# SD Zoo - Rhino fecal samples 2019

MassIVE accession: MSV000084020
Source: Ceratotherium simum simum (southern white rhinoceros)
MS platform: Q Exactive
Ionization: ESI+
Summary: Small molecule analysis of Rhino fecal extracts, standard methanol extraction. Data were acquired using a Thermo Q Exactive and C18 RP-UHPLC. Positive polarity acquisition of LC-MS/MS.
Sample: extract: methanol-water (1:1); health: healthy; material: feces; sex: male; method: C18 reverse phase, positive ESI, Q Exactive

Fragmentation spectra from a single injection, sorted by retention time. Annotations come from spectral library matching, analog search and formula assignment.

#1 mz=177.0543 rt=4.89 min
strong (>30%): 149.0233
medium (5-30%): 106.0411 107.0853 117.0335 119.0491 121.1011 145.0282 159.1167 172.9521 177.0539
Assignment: Peaks explained: 149.0233 C8H5O3+, 145.0282 C9H5O2+, 119.0491 C8H7O+, 117.0335 C8H5O+. The ion is C10H9O3+. Confidence 0.96.
Structure candidates for C10H10O4 [M+H-H2O]+, most likely first: Monoethyl phthalate, CCOC(=O)c1ccccc1C(=O)O: 0.18 | something else: 0.82

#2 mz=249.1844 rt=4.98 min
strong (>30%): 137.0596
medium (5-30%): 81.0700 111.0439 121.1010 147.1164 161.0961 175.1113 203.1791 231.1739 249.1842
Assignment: Fragments: 137.0596 C8H9O2+, 81.0700 C6H9+. The ion is C16H25O2+. Confidence 0.99.

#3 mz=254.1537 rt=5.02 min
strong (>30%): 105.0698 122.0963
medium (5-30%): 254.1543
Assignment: Likely formula C17H19NO ([M+H]+, ion C17H20NO+). Confidence 1.00.

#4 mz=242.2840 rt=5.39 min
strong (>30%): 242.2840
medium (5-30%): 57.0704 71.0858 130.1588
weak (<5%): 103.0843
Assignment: Assigned ions: 130.1588 C8H20N+, 71.0858 C5H11+, 57.0704 C4H9+. The ion is C16H36N+. Confidence 1.00.

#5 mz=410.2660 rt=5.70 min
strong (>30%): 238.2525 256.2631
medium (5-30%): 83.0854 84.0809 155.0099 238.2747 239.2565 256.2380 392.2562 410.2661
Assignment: Lipid LPE O-14:1 (C19H40NO6P, [M+H]+); chains and positions are not fixed. Confidence 0.92.

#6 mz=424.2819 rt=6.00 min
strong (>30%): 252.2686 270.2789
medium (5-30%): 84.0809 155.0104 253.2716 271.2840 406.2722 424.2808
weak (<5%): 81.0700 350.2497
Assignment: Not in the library, but it fragments like LPE O-16:1 offset by -14.0157 = -CH2. Formula C20H42NO6P, [M+H]+. Likely change: one CH2 fewer (demethylated form or lower homolog). The link is tentative.

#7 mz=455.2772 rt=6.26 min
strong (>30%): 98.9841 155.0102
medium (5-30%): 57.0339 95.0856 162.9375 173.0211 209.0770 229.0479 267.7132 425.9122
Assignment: Likely formula C21H43O8P ([M+H]+, ion C21H44O8P+). Confidence 0.94.

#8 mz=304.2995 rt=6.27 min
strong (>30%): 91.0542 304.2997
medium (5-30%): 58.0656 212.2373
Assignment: [M]+ of C21H38N: Benzododecinium, CCCCCCCCCCCC[N+](C)(C)Cc1ccccc1, or an isomer much like it. Confidence 0.97.
Structure candidates for C21H38N [M]+, most likely first: Benzododecinium, CCCCCCCCCCCC[N+](C)(C)Cc1ccccc1: 0.97 | something else: 0.03

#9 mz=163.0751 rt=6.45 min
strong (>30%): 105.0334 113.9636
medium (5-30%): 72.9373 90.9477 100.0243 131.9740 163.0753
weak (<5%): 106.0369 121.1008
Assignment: The ion is C10H11O2+. Possibly formed in the source. Confidence 0.92.

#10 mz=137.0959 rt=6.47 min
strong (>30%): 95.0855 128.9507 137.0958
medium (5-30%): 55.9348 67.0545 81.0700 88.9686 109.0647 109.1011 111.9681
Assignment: The ion is C9H13O+. Confidence 1.00.

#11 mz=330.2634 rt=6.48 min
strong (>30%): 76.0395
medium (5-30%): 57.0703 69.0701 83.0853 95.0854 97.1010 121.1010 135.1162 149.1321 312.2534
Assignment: Level 2: 3-hydroxyhexadecanoyl glycine | C18H35NO4 | [M+H]+ | C(=O)(O)CNC(=O)CC(O)CCCCCCCCCCCCC The spectrum does not place double bonds or branches.

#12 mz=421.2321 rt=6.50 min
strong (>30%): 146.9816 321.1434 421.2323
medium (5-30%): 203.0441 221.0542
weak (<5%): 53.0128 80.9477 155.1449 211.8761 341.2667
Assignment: Fragment formulas: 321.1434 C12H27NaO6P+, 221.0542 C6H15NaO5P+, 203.0441 C6H13NaO4P+, 146.9816 C2H5NaO4P+. Likely formula C18H39O7P ([M+Na]+, ion C18H39NaO7P+). Class: Organic phosphoric acids and derivatives. Confidence 0.98.
Structure candidates for C18H39O7P [M+Na]+, most likely first: Tri(butoxyethyl)phosphate, CCCCOCCOP(=O)(OCCOCCCC)OCCOCCCC: 0.17 | something else: 0.83

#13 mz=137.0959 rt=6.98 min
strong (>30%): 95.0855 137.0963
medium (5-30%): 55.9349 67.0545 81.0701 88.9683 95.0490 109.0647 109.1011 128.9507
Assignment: The ion is C9H13O+. Confidence 1.00.

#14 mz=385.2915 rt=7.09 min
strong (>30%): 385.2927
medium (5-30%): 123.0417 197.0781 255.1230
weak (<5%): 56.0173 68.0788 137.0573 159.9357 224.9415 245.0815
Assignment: Unassigned.

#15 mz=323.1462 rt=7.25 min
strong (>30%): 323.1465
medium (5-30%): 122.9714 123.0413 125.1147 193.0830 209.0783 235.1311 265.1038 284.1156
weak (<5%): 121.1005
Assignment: Assigned ions: 265.1038 C12H18NaO5+, 235.1311 C12H20NaO3+, 209.0783 C9H14NaO4+. Likely formula C15H24O6 ([M+Na]+, ion C15H24NaO6+). Confidence 0.95.
Structure candidates for C15H24O6 [M+Na]+, most likely first: C=CCOC1C(C2COC(C)(C)O2)OC2OC(C)(C)OC21: 0.06 | C=CCC1(O)C(C2COC(C)(C)O2)OC2OC(C)(C)OC21: 0.06 | C=CC1(O)C2OC(C)(C)OC2OC1(C)C1COC(C)(C)O1: 0.03 | something else: 0.85

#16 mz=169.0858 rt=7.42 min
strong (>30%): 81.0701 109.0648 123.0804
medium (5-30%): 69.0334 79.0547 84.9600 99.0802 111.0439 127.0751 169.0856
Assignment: Likely formula C9H12O3 ([M+H]+, ion C9H13O3+). Confidence 0.88.
Structure candidates for C9H12O3 [M+H]+, most likely first: 3-methyl-2-(3-oxobutyl)-2H-furan-5-one, CC(=O)CCC1OC(=O)C=C1C: 0.18 | 3,5-dimethyl-5-(2-oxopropyl)furan-2-one, CC(=O)CC1(C)C=C(C)C(=O)O1: 0.14 | CC(=O)CCC1=C(C)COC1=O (in silico): 0.07 | CC(=O)CC1OC(=O)C(C)=C1C (in silico): 0.03 | something else: 0.58

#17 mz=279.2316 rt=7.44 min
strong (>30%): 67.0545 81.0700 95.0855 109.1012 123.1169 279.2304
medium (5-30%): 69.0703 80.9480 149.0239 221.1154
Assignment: The ion is C18H31O2+. Confidence 1.00.

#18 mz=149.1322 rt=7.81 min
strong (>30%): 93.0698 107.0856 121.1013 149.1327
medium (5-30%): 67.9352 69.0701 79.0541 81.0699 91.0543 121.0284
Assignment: The ion is C11H17+. Confidence 1.00.

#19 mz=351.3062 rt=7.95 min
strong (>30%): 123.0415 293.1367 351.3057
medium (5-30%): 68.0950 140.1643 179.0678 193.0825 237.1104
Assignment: No confident match or formula.

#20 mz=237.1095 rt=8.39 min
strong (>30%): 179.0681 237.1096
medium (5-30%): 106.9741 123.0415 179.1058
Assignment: The ion is C11H18NaO4+. Confidence 0.98.

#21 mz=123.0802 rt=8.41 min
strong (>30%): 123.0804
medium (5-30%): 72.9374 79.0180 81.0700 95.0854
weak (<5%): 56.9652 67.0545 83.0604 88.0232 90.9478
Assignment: Main product ions: 81.0700 C6H9+, 79.0180 C5H3O+. Likely formula C8H10O ([M+H]+, ion C8H11O+). Confidence 0.98.

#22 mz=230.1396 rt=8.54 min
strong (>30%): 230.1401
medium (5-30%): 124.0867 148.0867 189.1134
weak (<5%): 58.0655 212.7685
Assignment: The ion is C12H16N5+. Confidence 0.95.

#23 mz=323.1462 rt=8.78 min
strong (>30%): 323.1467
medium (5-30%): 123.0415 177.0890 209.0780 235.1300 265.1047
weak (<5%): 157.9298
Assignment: Fragments: 265.1047 C12H18NaO5+, 235.1300 C12H20NaO3+. Likely formula C15H24O6 ([M+Na]+, ion C15H24NaO6+). Confidence 0.98.

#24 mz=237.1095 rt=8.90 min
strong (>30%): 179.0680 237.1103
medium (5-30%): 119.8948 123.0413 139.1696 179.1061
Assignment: The ion is C11H18NaO4+. Confidence 0.98.

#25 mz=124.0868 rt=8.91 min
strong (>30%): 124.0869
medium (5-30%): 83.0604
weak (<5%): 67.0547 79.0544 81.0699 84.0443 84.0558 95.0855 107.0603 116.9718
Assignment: The ion is C6H10N3+. Confidence 1.00.

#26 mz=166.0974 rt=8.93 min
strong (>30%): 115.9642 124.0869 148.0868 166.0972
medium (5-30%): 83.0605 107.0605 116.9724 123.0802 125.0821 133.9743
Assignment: Likely formula C8H11N3O ([M+H]+, ion C8H12N3O+). Confidence 0.93.

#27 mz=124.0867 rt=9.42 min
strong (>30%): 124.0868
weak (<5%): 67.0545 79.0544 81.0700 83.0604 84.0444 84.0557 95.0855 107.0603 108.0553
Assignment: The ion is C6H10N3+. Confidence 1.00.

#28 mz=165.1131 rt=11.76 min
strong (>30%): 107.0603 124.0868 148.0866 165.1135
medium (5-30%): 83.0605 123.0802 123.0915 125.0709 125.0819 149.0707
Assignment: The ion is C8H13N4+. Confidence 1.00.

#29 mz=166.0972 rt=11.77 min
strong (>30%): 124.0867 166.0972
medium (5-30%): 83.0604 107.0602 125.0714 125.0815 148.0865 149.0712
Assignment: Likely formula C8H11N3O ([M+H]+, ion C8H12N3O+). Confidence 0.88.
Structure candidates for C8H11N3O [M+H]+, most likely first: N-(2,5-dimethylpyrimidin-4-yl)acetamide, CC(=O)Nc1nc(C)ncc1C (in silico): 0.09 | CC(=O)Nc1cnc(C)nc1C (in silico): 0.04 | CC(=O)Nc1nc(C)cnc1C (in silico): 0.04 | something else: 0.83

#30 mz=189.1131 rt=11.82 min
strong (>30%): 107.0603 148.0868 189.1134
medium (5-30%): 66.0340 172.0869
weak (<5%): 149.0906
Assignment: The ion is C10H13N4+. Confidence 0.99.
